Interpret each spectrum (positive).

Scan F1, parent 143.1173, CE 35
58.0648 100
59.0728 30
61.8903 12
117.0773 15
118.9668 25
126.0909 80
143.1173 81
Ion formula C7H15N2O+; adduct and structure open. Retention 452 s.
Peak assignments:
143.1173 = precursor
126.0909 = C7H12NO+ (loss of NH3)
58.0648 = C3H8N+ (loss of C4H7NO)

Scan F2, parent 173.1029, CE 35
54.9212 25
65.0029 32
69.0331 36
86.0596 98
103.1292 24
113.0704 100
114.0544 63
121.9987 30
Likely formula C6H12N4O2 ([M+H]+, ion C6H13N4O2+). Retention 453 s.
Candidates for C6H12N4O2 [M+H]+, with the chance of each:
N=C(N)NCCCC(=O)C(N)=O (in silico) 0.14
none of these 0.86
Peak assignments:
114.0544 = C5H8NO2+ (loss of CH5N3)
113.0704 = C5H9N2O+ (loss of CH4N2O)
86.0596 = C4H8NO+ (loss of C2H5N3O)
69.0331 = C4H5O+

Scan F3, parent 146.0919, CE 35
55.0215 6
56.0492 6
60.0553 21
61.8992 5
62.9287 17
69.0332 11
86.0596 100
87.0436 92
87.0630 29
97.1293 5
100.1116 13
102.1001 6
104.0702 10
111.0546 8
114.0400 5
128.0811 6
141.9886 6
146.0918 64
Likely formula C5H11N3O2 ([M+H]+, ion C5H12N3O2+). Retention 454 s.
Candidates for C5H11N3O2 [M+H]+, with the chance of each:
4-guanidinobutanoic acid, NC(N)=NCCCC(=O)O 0.40
4-(hydrazinylmethylideneamino)butanoic acid, NN=CNCCCC(=O)O 0.09
none of these 0.51
Peak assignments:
146.0918 = precursor
128.0811 = C5H10N3O+ (loss of H2O)
111.0546 = C5H7N2O+ (loss of H2O + NH3)
104.0702 = C4H10NO2+ (loss of CH2N2)
87.0436 = C4H7O2+ (loss of CH5N3)
86.0596 = C4H8NO+ (loss of CH4N2O)
69.0332 = C4H5O+ (loss of CH7N3O)
56.0492 = C3H6N+ (loss of C2H6N2O2)

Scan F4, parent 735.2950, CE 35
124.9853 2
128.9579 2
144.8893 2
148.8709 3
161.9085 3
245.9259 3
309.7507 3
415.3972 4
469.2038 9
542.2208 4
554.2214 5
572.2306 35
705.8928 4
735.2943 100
Unknown. Retention 454 s.

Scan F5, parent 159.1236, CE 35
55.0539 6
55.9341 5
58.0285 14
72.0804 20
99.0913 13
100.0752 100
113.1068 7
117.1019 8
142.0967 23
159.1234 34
Likely formula C6H14N4O ([M+H]+, ion C6H15N4O+). Retention 455 s.
Candidates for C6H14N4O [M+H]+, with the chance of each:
N-[4-(diaminomethylideneamino)butyl]formamide, N=C(N)NCCCCNC=O (in silico) 0.16
N=COCCCCNC(=N)N (in silico) 0.03
none of these 0.81
Peak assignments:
159.1234 = precursor
142.0967 = C6H12N3O+ (loss of NH3)
117.1019 = C5H13N2O+ (loss of CH2N2)
100.0752 = C5H10NO+ (loss of CH5N3)
99.0913 = C5H11N2+ (loss of CH4N2O)
72.0804 = C4H10N+ (loss of C2H5N3O)
58.0285 = C2H4NO+
55.0539 = C4H7+

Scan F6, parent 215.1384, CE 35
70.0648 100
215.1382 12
Ion formula C10H19N2O3+; adduct and structure open. Retention 455 s.
Peak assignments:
215.1382 = precursor
70.0648 = C4H8N+

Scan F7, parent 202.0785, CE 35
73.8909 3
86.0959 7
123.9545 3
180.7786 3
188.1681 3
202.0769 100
No annotation. Retention 455 s.

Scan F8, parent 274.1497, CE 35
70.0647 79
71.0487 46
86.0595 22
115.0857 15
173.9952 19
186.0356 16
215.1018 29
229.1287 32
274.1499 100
Likely formula C10H19N5O4 ([M+H]+, ion C10H20N5O4+). Retention 456 s.
Peak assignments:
274.1499 = precursor
229.1287 = C9H17N4O3+ (loss of CH3NO)
215.1018 = C9H15N2O4+ (loss of CH5N3)
115.0857 = C5H11N2O+
86.0595 = C4H8NO+
71.0487 = C4H7O+
70.0647 = C4H8N+

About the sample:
Organism or sample type: Homo sapiens
Instrument: Obitrap ID-X Tribrid
Sample metadata: method: HILIC, positive ESI, metabolomics; material: tibial bone; time: 2-10 days (fresh, pre-placement); decomposition stage: Fresh; clinical group: deceased body donor
Dataset: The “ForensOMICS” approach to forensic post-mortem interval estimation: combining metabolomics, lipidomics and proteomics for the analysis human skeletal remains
